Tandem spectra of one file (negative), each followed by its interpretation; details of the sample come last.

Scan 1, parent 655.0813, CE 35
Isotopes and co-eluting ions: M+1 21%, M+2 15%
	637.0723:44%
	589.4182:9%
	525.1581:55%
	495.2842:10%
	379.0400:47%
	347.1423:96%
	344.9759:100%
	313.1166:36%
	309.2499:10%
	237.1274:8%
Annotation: Formula only (level 4): ion C21H26BrF2N6O11-; adduct uncertain. It comes off at 23.1 min.
Fragment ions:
- 525.1581 C20H25N6O11-
- 637.0723 C21H24BrF2N6O10-

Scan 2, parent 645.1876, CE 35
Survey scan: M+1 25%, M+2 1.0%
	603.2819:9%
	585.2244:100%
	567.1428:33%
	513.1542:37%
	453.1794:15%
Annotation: Ion C32H32F3N2O7S-; neutral C32H33F3N2O7S, RDBE 16; structure open. It comes off at 25.7 min.
Fragment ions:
- 567.1428 C26H26F3N2O7S-
- 585.2244 C31H32F3N2O6-

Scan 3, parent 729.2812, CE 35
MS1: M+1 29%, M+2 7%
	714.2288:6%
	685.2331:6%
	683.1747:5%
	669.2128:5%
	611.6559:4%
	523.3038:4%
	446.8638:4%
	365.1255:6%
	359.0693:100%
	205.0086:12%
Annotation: Formula C30H41F3N8O10 ([M-H]-), rings plus double bonds: 13. No structure assigned. It comes off at 33.1 min.
Fragment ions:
- 669.2128 C28H32F3N6O10-

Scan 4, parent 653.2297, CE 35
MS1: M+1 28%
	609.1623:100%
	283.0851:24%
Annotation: C31H32F3N8O3S- fits the precursor and fragments; [M-H]- of C31H33F3N8O3S. Structure not assigned. It comes off at 35.2 min.
Fragment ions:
- 609.1623 C28H24F3N8O3S-

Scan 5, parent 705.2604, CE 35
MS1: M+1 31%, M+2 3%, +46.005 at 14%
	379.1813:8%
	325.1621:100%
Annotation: C35H40F3N2O10- fits the precursor and fragments; [M-H]- of C35H41F3N2O10. Structure not assigned. It comes off at 36.7 min.

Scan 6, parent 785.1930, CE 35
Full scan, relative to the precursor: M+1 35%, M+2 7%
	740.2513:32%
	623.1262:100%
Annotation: The ion is C37H37O19-. Likely class: Flavonoids. It comes off at 44.8 min.
Fragment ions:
- 623.1262 C27H27O17-

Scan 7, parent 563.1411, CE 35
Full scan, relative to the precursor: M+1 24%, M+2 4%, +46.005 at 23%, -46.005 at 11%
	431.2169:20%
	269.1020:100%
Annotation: The ion is C26H27O14-. It comes off at 55.3 min.
Fragment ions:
- 269.1020 C13H17O6-

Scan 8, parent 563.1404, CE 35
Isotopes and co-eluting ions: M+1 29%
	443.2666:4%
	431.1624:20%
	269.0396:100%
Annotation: Ion C26H27O14-, likely [M-H]- of C26H28O14; structure open. It comes off at 71.6 min.
Possible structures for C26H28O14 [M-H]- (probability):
- Apiin, O=c1cc(-c2ccc(O)cc2)oc2cc(OC3OC(CO)C(O)C(O)C3OC3OCC(O)(CO)C3O)cc(O)c12, p=0.29
- O=c1cc(-c2ccc(O)cc2)oc2cc(OC3OC(CO)C(OC4OCC(O)(CO)C4O)C(O)C3O)cc(O)c12, p=0.07
- O=c1cc(-c2ccc(OC3OC(CO)C(OC4OC(CO)C(O)C4O)C(O)C3O)cc2)oc2cc(O)cc(O)c12, p=0.05
- lucidin 3-O-beta-primveroside, O=C1c2ccccc2C(=O)c2c1cc(OC1OC(COC3OCC(O)C(O)C3O)C(O)C(O)C1O)c(CO)c2O, p=0.04
- O=c1cc(-c2ccc(O)cc2)oc2cc(OC3OC(CO)C(O)C(O)C3OC3OCC(O)C(O)C3O)cc(O)c12, p=0.04
- other, p=0.51

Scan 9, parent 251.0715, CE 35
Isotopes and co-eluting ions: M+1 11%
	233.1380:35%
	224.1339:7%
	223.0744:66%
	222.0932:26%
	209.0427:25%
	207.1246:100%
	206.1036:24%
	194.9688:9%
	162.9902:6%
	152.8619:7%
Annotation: Not annotated. It comes off at 79.0 min.

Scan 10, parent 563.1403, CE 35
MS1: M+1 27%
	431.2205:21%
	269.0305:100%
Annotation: The ion is C26H27O14-. It comes off at 90.3 min.
Fragment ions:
- 269.0305 C11H9O8-

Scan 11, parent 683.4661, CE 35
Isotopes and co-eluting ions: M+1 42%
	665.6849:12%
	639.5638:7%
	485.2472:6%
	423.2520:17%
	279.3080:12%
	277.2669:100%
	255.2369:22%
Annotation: The ion is C38H68O8P-. Likely class: Glycerophospholipids. It comes off at 91.2 min.
Fragment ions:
- 423.2520 C20H40O7P-

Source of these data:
Listed for the study as a whole: Petroselinum crispum, blank sample
Instrument: LTQ-FT (Thermo Fisher Scientific)
Run details: cultivar: Paramount; tissue: shoot; treatment: greenhouse grown, 15N labeled
Dataset: LC-MS analysis of parsley
Repository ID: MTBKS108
